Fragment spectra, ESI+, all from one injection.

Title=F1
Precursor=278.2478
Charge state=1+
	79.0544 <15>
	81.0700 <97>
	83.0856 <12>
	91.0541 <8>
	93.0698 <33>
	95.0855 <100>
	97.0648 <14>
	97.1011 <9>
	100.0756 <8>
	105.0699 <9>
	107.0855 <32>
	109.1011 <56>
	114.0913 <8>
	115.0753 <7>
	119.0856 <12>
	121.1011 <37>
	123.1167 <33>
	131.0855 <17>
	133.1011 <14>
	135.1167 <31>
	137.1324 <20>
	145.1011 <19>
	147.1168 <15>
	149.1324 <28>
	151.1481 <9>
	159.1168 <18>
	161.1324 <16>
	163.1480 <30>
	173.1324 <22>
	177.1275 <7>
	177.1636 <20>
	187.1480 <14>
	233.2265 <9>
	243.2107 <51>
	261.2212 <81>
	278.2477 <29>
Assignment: Composition C18H32NO+; not identified further. Eluted at 11.0 min.
Peak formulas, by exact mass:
  79.0544 C6H7+ (loss of C12H25NO)
  81.0700 C6H9+ (loss of C12H23NO)
  83.0856 C6H11+ (loss of C12H21NO)
  91.0541 C7H7+ (loss of C11H25NO)
  93.0698 C7H9+ (loss of C11H23NO)
  95.0855 C7H11+ (loss of C11H21NO)
  97.0648 C6H9O+ (loss of C12H23N)
  97.1011 C7H13+ (loss of C11H19NO)
  100.0756 C5H10NO+ (loss of C13H22)
  105.0699 C8H9+ (loss of C10H23NO)
  107.0855 C8H11+ (loss of C10H21NO)
  109.1011 C8H13+ (loss of C10H19NO)
  114.0913 C6H12NO+ (loss of C12H20)
  119.0856 C9H11+ (loss of C9H21NO)
  121.1011 C9H13+ (loss of C9H19NO)
  123.1167 C9H15+ (loss of C9H17NO)
  131.0855 C10H11+ (loss of C8H21NO)
  133.1011 C10H13+ (loss of C8H19NO)
  135.1167 C10H15+ (loss of C8H17NO)
  137.1324 C10H17+ (loss of C8H15NO)
  145.1011 C11H13+ (loss of C7H19NO)
  147.1168 C11H15+ (loss of C7H17NO)
  149.1324 C11H17+ (loss of C7H15NO)
  151.1481 C11H19+ (loss of C7H13NO)
  161.1324 C12H17+ (loss of C6H15NO)
  163.1480 C12H19+ (loss of C6H13NO)
  177.1275 C12H17O+ (loss of C6H15N)
  177.1636 C13H21+ (loss of C5H11NO)
  233.2265 C17H29+ (loss of CH3NO)
  243.2107 C18H27+ (loss of H2O + NH3)
  261.2212 C18H29O+ (loss of NH3)
  278.2477 C18H32NO+ precursor

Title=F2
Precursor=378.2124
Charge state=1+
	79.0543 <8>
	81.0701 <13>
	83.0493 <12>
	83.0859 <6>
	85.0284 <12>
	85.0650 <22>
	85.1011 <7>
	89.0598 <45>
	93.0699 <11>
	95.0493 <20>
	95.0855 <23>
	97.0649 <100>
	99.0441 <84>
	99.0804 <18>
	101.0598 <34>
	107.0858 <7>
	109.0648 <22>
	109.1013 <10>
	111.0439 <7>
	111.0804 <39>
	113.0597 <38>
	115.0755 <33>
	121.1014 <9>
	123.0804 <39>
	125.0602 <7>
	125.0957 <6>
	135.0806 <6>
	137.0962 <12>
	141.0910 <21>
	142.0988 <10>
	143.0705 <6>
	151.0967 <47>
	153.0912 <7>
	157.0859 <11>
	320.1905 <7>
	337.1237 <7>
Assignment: Tentative composition C17H32NO8+. Eluted at 11.6 min.
Peak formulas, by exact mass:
  79.0543 C6H7+
  81.0701 C6H9+
  83.0493 C5H7O+
  83.0859 C6H11+
  85.0284 C4H5O2+
  85.0650 C5H9O+
  85.1011 C6H13+
  89.0598 C4H9O2+
  93.0699 C7H9+
  95.0493 C6H7O+
  95.0855 C7H11+
  97.0649 C6H9O+
  99.0441 C5H7O2+
  99.0804 C6H11O+
  101.0598 C5H9O2+
  107.0858 C8H11+
  109.0648 C7H9O+
  109.1013 C8H13+
  111.0439 C6H7O2+
  111.0804 C7H11O+
  113.0597 C6H9O2+
  115.0755 C6H11O2+
  121.1014 C9H13+
  125.0602 C7H9O2+
  125.0957 C8H13O+
  135.0806 C9H11O+
  137.0962 C9H13O+
  141.0910 C8H13O2+
  143.0705 C7H11O3+
  151.0967 C6H15O4+
  153.0912 C9H13O2+
  157.0859 C8H13O3+

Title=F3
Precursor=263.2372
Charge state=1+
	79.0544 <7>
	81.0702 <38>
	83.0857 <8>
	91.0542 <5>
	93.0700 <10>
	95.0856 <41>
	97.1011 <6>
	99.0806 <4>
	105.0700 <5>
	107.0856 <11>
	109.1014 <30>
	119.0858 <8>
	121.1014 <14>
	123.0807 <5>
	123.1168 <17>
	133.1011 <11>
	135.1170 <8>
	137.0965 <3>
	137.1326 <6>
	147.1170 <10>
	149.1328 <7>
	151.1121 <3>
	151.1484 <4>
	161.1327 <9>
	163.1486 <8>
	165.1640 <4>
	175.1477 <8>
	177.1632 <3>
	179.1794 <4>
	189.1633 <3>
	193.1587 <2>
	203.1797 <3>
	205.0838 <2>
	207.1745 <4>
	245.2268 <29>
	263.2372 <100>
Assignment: Composition C18H31O+; not identified further. Eluted at 11.3 min.
Peak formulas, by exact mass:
  79.0544 C6H7+ (loss of C12H24O)
  81.0702 C6H9+ (loss of C12H22O)
  83.0857 C6H11+ (loss of C12H20O)
  91.0542 C7H7+ (loss of C11H24O)
  93.0700 C7H9+ (loss of C11H22O)
  95.0856 C7H11+ (loss of C11H20O)
  97.1011 C7H13+ (loss of C11H18O)
  99.0806 C6H11O+ (loss of C12H20)
  105.0700 C8H9+ (loss of C10H22O)
  107.0856 C8H11+ (loss of C10H20O)
  109.1014 C8H13+ (loss of C10H18O)
  119.0858 C9H11+ (loss of C9H20O)
  121.1014 C9H13+ (loss of C9H18O)
  123.1168 C9H15+ (loss of C9H16O)
  133.1011 C10H13+ (loss of C8H18O)
  135.1170 C10H15+ (loss of C8H16O)
  137.0965 C9H13O+ (loss of C9H18)
  137.1326 C10H17+ (loss of C8H14O)
  147.1170 C11H15+ (loss of C7H16O)
  149.1328 C11H17+ (loss of C7H14O)
  151.1121 C10H15O+ (loss of C8H16)
  151.1484 C11H19+ (loss of C7H12O)
  161.1327 C12H17+ (loss of C6H14O)
  163.1486 C12H19+ (loss of C6H12O)
  165.1640 C12H21+ (loss of C6H10O)
  175.1477 C13H19+ (loss of C5H12O)
  177.1632 C13H21+ (loss of C5H10O)
  179.1794 C13H23+ (loss of C5H8O)
  189.1633 C14H21+ (loss of C4H10O)
  193.1587 C13H21O+ (loss of C5H10)
  203.1797 C15H23+ (loss of C3H8O)
  207.1745 C14H23O+ (loss of C4H8)
  245.2268 C18H29+ (loss of H2O)
  263.2372 C18H31O+ precursor

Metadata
Source given for the study: environmental samples
Instrument: Q Exactive
Preparation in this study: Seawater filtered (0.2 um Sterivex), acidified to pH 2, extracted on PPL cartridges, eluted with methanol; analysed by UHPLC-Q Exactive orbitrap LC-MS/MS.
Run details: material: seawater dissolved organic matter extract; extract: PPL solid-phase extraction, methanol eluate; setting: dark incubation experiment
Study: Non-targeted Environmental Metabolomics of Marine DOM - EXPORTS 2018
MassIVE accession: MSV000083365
